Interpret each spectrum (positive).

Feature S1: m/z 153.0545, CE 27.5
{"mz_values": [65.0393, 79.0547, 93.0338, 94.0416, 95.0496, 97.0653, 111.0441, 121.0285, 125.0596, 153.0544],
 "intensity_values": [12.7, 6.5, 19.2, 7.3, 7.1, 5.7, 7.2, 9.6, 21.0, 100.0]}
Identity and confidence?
Composition C8H9O3+; not identified further.
Peak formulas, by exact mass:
  65.0393 C5H5+
  79.0547 C6H7+
  93.0338 C6H5O+
  94.0416 C6H6O+•
  95.0496 C6H7O+
  97.0653 C6H9O+
  111.0441 C6H7O2+
  121.0285 C7H5O2+
  125.0596 C7H9O2+
  153.0544 C8H9O3+ (precursor)

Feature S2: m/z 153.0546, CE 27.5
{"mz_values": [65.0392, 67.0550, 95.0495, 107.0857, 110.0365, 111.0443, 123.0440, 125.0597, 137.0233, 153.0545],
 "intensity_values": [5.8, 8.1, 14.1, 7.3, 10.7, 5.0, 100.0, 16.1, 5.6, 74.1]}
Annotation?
Composition C8H9O3+; not identified further.
Peak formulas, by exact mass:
  65.0392 C5H5+
  67.0550 C5H7+
  95.0495 C6H7O+
  110.0365 C6H6O2+•
  111.0443 C6H7O2+
  123.0440 C7H7O2+
  125.0597 C7H9O2+
  137.0233 C7H5O3+
  153.0545 C8H9O3+ (precursor)

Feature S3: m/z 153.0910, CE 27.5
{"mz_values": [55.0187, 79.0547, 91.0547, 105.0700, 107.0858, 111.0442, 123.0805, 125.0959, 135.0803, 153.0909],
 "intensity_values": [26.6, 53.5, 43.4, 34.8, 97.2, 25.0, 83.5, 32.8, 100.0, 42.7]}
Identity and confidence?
C9H13O2+; most likely C9H12O2 as [M+H]+. No structure assigned.
Peak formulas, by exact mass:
  55.0187 C3H3O+
  79.0547 C6H7+
  91.0547 C7H7+
  105.0700 C8H9+
  107.0858 C8H11+
  111.0442 C6H7O2+
  123.0805 C8H11O+
  125.0959 C8H13O+
  135.0803 C9H11O+
  153.0909 C9H13O2+ (precursor)

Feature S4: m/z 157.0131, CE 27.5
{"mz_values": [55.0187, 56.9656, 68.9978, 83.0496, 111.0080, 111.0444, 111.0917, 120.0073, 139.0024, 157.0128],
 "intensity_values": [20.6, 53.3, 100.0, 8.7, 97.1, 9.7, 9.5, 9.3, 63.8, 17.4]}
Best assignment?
C6H5O5+; most likely C6H4O5 as [M+H]+. No structure assigned.
Peak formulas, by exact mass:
  55.0187 C3H3O+
  68.9978 C3HO2+
  111.0080 C5H3O3+
  157.0128 C6H5O5+ (precursor)
Ranked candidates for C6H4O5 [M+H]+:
  4-hydroxy-6-oxopyran-2-carboxylic acid, O=C(O)c1cc(O)cc(=O)o1 0.09
  2-hydroxy-6-oxopyran-4-carboxylic acid, O=C(O)c1cc(O)oc(=O)c1 0.09
  4-hydroxy-6-oxopyran-3-carboxylic acid, O=C(O)c1coc(=O)cc1O 0.06
  other 0.76

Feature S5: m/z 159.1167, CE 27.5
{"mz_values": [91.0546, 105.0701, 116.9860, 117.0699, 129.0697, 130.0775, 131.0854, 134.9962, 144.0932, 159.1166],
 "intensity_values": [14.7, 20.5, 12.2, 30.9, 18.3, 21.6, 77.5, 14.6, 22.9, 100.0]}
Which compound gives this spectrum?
Composition C12H15+; not identified further.
Peak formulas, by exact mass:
  91.0546 C7H7+
  105.0701 C8H9+
  117.0699 C9H9+
  129.0697 C10H9+
  130.0775 C10H10+•
  131.0854 C10H11+
  144.0932 C11H12+•
  159.1166 C12H15+ (precursor)

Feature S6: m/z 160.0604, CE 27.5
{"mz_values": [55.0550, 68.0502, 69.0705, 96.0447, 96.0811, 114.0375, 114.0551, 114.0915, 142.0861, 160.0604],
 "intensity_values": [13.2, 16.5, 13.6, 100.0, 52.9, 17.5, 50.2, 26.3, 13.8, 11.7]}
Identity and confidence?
Composition C6H10NO4+; not identified further.
Peak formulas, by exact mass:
  55.0550 C4H7+
  68.0502 C4H6N+
  69.0705 C5H9+
  96.0447 C5H6NO+
  114.0551 C5H8NO2+
  160.0604 C6H10NO4+ (precursor)

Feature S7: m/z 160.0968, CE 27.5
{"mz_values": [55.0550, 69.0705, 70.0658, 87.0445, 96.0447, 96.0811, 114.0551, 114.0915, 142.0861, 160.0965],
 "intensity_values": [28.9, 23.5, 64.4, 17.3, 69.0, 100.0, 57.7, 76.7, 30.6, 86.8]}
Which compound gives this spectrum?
C7H14NO3+; most likely C7H13NO3 as [M+H]+. No structure assigned.
Peak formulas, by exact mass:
  55.0550 C4H7+
  69.0705 C5H9+
  70.0658 C4H8N+
  87.0445 C4H7O2+
  96.0447 C5H6NO+
  96.0811 C6H10N+
  114.0551 C5H8NO2+
  114.0915 C6H12NO+
  142.0861 C7H12NO2+
  160.0965 C7H14NO3+ (precursor)

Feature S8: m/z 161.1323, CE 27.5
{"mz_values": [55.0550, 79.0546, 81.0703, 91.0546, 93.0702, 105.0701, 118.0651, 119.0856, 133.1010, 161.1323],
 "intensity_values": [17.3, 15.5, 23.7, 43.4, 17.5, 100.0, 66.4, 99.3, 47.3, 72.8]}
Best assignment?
Composition C12H17+; not identified further.
Peak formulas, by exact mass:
  55.0550 C4H7+
  79.0546 C6H7+
  81.0703 C6H9+
  91.0546 C7H7+
  93.0702 C7H9+
  105.0701 C8H9+
  119.0856 C9H11+
  133.1010 C10H13+
  161.1323 C12H17+ (precursor)

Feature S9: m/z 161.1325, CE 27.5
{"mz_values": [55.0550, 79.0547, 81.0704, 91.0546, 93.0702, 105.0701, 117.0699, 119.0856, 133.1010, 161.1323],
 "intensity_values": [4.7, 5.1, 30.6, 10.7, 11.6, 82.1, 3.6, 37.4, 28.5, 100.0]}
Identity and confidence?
Composition C12H17+; not identified further.
Peak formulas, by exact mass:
  55.0550 C4H7+
  79.0547 C6H7+
  81.0704 C6H9+
  91.0546 C7H7+
  93.0702 C7H9+
  105.0701 C8H9+
  117.0699 C9H9+
  119.0856 C9H11+
  133.1010 C10H13+
  161.1323 C12H17+ (precursor)

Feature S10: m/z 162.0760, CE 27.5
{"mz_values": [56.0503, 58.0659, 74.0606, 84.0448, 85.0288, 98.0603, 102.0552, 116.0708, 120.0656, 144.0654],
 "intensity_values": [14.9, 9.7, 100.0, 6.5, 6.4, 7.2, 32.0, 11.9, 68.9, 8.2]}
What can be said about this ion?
C6H12NO4+; most likely C6H11NO4 as [M+H]+. No structure assigned. Likely class: Carboxylic acids and derivatives.
Peak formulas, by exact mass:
  56.0503 C3H6N+
  58.0659 C3H8N+
  74.0606 C3H8NO+
  84.0448 C4H6NO+
  85.0288 C4H5O2+
  98.0603 C5H8NO+
  102.0552 C4H8NO2+
  116.0708 C5H10NO2+
  120.0656 C4H10NO3+
  144.0654 C6H10NO3+
Ranked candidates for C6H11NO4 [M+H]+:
  N-acetyl-threonine, CC(=O)NC(C(=O)O)C(C)O 0.35
  other 0.65

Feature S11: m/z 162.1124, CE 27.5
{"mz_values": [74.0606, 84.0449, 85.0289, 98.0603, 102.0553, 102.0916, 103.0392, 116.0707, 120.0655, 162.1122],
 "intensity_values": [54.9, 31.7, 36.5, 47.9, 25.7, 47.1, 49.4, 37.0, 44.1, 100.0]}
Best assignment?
Composition C7H16NO3+; not identified further.
Peak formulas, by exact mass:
  74.0606 C3H8NO+
  84.0449 C4H6NO+
  85.0289 C4H5O2+
  98.0603 C5H8NO+
  102.0553 C4H8NO2+
  102.0916 C5H12NO+
  103.0392 C4H7O3+
  116.0707 C5H10NO2+
  120.0655 C4H10NO3+
  162.1122 C7H16NO3+ (precursor)

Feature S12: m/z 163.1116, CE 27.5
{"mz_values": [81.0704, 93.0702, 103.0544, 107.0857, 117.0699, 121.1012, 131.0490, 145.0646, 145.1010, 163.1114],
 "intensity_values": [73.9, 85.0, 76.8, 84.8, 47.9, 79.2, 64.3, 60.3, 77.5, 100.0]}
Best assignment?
Composition C11H15O+; not identified further.
Peak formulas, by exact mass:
  81.0704 C6H9+
  93.0702 C7H9+
  103.0544 C8H7+
  107.0857 C8H11+
  117.0699 C9H9+
  121.1012 C9H13+
  145.1010 C11H13+
  163.1114 C11H15O+ (precursor)

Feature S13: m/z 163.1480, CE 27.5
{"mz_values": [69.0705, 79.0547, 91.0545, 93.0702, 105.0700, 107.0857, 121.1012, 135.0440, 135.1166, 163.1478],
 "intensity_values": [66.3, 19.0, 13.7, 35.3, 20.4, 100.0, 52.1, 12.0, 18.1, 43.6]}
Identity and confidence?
Composition C12H19+; not identified further.
Peak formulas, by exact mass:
  69.0705 C5H9+
  79.0547 C6H7+
  91.0545 C7H7+
  93.0702 C7H9+
  105.0700 C8H9+
  107.0857 C8H11+
  121.1012 C9H13+
  135.1166 C10H15+
  163.1478 C12H19+ (precursor)

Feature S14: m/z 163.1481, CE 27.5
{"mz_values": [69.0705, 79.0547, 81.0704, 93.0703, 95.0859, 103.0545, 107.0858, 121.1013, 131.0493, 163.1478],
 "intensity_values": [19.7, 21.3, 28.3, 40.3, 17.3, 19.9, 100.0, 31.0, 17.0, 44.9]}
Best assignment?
Composition C12H19+; not identified further.
Peak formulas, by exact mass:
  69.0705 C5H9+
  79.0547 C6H7+
  81.0704 C6H9+
  93.0703 C7H9+
  95.0859 C7H11+
  107.0858 C8H11+
  121.1013 C9H13+
  163.1478 C12H19+ (precursor)

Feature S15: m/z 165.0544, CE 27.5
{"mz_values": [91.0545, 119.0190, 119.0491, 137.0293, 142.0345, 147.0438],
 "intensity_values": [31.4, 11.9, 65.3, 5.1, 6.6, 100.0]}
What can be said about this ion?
[M+H]+ of p-coumaric acid (C9H8O3); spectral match. O=C(O)C=Cc1ccc(O)cc1 The isomer 3-hydroxycinnamic acid (O=C(O)C=Cc1cccc(O)c1) fits about as well.
Peak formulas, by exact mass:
  91.0545 C7H7+
  119.0491 C8H7O+
  147.0438 C9H7O2+

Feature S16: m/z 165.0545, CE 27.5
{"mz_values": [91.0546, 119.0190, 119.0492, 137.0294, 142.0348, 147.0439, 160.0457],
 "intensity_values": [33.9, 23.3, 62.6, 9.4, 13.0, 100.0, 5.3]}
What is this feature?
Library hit: p-coumaric acid; C9H8O3; [M+H]+; O=C(O)C=Cc1ccc(O)cc1. The spectrum does not separate it from 3-hydroxycinnamic acid (O=C(O)C=Cc1cccc(O)c1).
Peak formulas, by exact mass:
  91.0546 C7H7+
  119.0492 C8H7O+
  147.0439 C9H7O2+

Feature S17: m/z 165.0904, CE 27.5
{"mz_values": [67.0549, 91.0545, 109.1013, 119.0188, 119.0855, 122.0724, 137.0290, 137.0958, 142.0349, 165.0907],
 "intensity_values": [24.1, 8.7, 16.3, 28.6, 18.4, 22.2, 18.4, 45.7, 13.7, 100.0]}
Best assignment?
Composition C10H13O2+; not identified further.
Peak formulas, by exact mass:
  67.0549 C5H7+
  91.0545 C7H7+
  109.1013 C8H13+
  119.0855 C9H11+
  122.0724 C8H10O+•
  137.0958 C9H13O+
  165.0907 C10H13O2+ (precursor)

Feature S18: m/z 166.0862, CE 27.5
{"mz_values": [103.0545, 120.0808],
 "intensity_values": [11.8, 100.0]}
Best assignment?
Neutral formula C9H11NO2 ([M+H]+); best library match Phenylalanine, SMILES NC(Cc1ccccc1)C(=O)O.
Peak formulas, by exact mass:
  103.0545 C8H7+
  120.0808 C8H10N+

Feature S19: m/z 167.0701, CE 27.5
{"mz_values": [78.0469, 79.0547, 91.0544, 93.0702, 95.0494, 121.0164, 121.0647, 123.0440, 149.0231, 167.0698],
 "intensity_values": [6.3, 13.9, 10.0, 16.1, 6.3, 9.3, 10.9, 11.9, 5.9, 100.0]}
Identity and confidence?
Composition C9H11O3+; not identified further.
Peak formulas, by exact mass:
  78.0469 C6H6+•
  79.0547 C6H7+
  91.0544 C7H7+
  93.0702 C7H9+
  95.0494 C6H7O+
  121.0647 C8H9O+
  123.0440 C7H7O2+
  167.0698 C9H11O3+ (precursor)

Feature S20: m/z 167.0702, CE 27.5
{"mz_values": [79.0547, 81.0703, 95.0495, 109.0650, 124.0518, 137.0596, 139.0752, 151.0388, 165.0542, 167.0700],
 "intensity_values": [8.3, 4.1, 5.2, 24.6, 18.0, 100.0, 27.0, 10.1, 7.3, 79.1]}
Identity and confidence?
Composition C9H11O3+; not identified further.
Peak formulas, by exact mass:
  79.0547 C6H7+
  81.0703 C6H9+
  95.0495 C6H7O+
  109.0650 C7H9O+
  124.0518 C7H8O2+•
  137.0596 C8H9O2+
  139.0752 C8H11O2+
  151.0388 C8H7O3+
  167.0700 C9H11O3+ (precursor)

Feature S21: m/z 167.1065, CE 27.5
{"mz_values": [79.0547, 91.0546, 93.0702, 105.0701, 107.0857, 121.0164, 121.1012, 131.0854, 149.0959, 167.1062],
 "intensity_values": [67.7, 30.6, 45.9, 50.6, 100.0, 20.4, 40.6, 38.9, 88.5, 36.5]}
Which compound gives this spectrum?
Composition C10H15O2+; not identified further.
Peak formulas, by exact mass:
  79.0547 C6H7+
  91.0546 C7H7+
  93.0702 C7H9+
  105.0701 C8H9+
  107.0857 C8H11+
  121.1012 C9H13+
  131.0854 C10H11+
  149.0959 C10H13O+
  167.1062 C10H15O2+ (precursor)

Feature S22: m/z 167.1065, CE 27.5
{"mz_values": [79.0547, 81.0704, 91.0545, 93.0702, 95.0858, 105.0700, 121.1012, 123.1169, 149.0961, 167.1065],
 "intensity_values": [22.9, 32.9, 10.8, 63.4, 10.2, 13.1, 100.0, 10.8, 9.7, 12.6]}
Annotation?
Level 3: related to FA 9:2, with +C (+12.0000 Da). 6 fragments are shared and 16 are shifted. So [M+H]+ of C10H14O2. The formula is firmer than the structure.
Peak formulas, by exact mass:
  79.0547 C6H7+
  81.0704 C6H9+
  91.0545 C7H7+
  93.0702 C7H9+
  95.0858 C7H11+
  105.0700 C8H9+
  121.1012 C9H13+
  149.0961 C10H13O+
  167.1065 C10H15O2+ (precursor)

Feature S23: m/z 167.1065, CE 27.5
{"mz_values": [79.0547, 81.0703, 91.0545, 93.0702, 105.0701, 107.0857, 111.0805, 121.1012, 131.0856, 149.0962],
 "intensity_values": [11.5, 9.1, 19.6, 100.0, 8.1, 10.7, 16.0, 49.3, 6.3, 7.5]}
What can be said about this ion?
C10H15O2+; most likely C10H14O2 as [M+H]+. No structure assigned.
Peak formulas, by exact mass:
  79.0547 C6H7+
  81.0703 C6H9+
  91.0545 C7H7+
  93.0702 C7H9+
  105.0701 C8H9+
  107.0857 C8H11+
  111.0805 C7H11O+
  121.1012 C9H13+
  131.0856 C10H11+
  149.0962 C10H13O+
Ranked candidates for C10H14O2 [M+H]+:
  Nepetalactone, CC1=COC(=O)C2C(C)CCC12 0.07
  3-propan-2-ylidene-5-prop-1-en-2-yloxolan-2-one, C=C(C)C1CC(=C(C)C)C(=O)O1 0.07
  Mintlactone, CC1=C2CCC(C)CC2OC1=O 0.04
  2,4-dimethyl-3-(2-methylprop-1-enyl)-2H-furan-5-one, CC(C)=CC1=C(C)C(=O)OC1C 0.04
  other 0.78

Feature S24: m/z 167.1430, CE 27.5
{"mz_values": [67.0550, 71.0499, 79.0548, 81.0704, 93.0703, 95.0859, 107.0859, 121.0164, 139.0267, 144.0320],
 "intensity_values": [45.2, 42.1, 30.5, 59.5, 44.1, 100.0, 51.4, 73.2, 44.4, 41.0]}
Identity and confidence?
C11H19O+; most likely C11H18O as [M+H]+. No structure assigned.
Peak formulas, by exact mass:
  67.0550 C5H7+
  71.0499 C4H7O+
  79.0548 C6H7+
  81.0704 C6H9+
  93.0703 C7H9+
  95.0859 C7H11+
  107.0859 C8H11+
Ranked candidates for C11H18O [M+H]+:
  2-(4-methylcyclohex-3-en-1-yl)but-3-en-2-ol, C=CC(C)(O)C1CC=C(C)CC1 0.25
  Nopol, CC1(C)C2CC=C(CCO)C1C2 0.05
  other 0.70

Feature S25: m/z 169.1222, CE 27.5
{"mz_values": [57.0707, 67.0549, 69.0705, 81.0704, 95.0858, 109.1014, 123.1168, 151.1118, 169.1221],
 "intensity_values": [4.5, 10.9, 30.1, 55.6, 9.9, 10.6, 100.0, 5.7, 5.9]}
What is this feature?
C10H17O2+; most likely C10H16O2 as [M+H]+. No structure assigned.
Peak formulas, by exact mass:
  57.0707 C4H9+
  67.0549 C5H7+
  69.0705 C5H9+
  81.0704 C6H9+
  95.0858 C7H11+
  109.1014 C8H13+
  123.1168 C9H15+
  151.1118 C10H15O+
  169.1221 C10H17O2+ (precursor)
Ranked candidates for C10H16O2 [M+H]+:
  Chrysanthemic acid, CC(C)=CC1C(C(=O)O)C1(C)C 0.10
  CC1COC(=O)C2C(C)CCC12 0.07
  other 0.83

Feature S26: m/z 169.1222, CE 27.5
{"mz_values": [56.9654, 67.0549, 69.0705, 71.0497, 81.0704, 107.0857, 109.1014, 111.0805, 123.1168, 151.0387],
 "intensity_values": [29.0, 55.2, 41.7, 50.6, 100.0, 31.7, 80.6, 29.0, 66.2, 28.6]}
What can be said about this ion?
Composition C10H17O2+; not identified further.
Peak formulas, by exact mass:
  67.0549 C5H7+
  69.0705 C5H9+
  71.0497 C4H7O+
  81.0704 C6H9+
  107.0857 C8H11+
  109.1014 C8H13+
  111.0805 C7H11O+
  123.1168 C9H15+

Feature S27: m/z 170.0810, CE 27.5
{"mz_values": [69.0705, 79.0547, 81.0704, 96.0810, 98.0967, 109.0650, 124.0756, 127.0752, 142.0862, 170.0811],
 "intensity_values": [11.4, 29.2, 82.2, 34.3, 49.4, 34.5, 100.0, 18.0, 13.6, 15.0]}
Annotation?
Composition C8H12NO3+; not identified further.
Peak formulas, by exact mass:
  69.0705 C5H9+
  79.0547 C6H7+
  81.0704 C6H9+
  96.0810 C6H10N+
  98.0967 C6H12N+
  109.0650 C7H9O+
  124.0756 C7H10NO+
  127.0752 C7H11O2+
  142.0862 C7H12NO2+
  170.0811 C8H12NO3+ (precursor)

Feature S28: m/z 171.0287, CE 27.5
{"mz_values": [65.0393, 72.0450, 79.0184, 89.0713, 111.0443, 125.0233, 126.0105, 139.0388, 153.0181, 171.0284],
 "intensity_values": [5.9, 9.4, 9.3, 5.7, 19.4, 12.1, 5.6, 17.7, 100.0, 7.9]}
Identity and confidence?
C7H7O5+; most likely C7H6O5 as [M+H]+. No structure assigned.
Peak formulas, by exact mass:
  65.0393 C5H5+
  79.0184 C5H3O+
  125.0233 C6H5O3+
  153.0181 C7H5O4+
  171.0284 C7H7O5+ (precursor)

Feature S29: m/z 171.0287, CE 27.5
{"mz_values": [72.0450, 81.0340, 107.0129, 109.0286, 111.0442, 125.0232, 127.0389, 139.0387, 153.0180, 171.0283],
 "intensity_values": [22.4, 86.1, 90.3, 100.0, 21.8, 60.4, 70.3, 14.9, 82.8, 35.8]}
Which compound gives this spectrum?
C7H6O5, seen as [M+H]+; assigned to Gallic acid, O=C(O)c1cc(O)c(O)c(O)c1.
Peak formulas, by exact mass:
  81.0340 C5H5O+
  109.0286 C6H5O2+
  125.0232 C6H5O3+
  127.0389 C6H7O3+
  153.0180 C7H5O4+
  171.0283 C7H7O5+ (precursor)
Ranked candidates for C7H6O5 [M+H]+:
  Gallic acid, O=C(O)c1cc(O)c(O)c(O)c1 0.98
  other 0.02

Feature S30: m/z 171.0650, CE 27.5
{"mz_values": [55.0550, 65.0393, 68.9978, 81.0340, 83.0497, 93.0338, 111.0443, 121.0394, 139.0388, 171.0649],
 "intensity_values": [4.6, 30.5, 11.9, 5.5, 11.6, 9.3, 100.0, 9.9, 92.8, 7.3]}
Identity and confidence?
Level 3: related to the [M+H]+ ion of 2,6-Dimethoxy-4-methylphenol, COc1cc(C)cc(OC)c1O, with +O -CH2 (+1.9793 Da). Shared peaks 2, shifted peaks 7. Likely C8H10O4, observed as [M+H]+. The formula is firmer than the structure.
Peak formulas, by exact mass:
  65.0393 C5H5+
  81.0340 C5H5O+
  83.0497 C5H7O+
  93.0338 C6H5O+
  111.0443 C6H7O2+
  139.0388 C7H7O3+
  171.0649 C8H11O4+ (precursor)

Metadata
Source given for the study: Cercis glabra
Acquired on: Q Exactive
Title: Reference metabolome of Cercis glabra, several tissues, redundant spectra removed
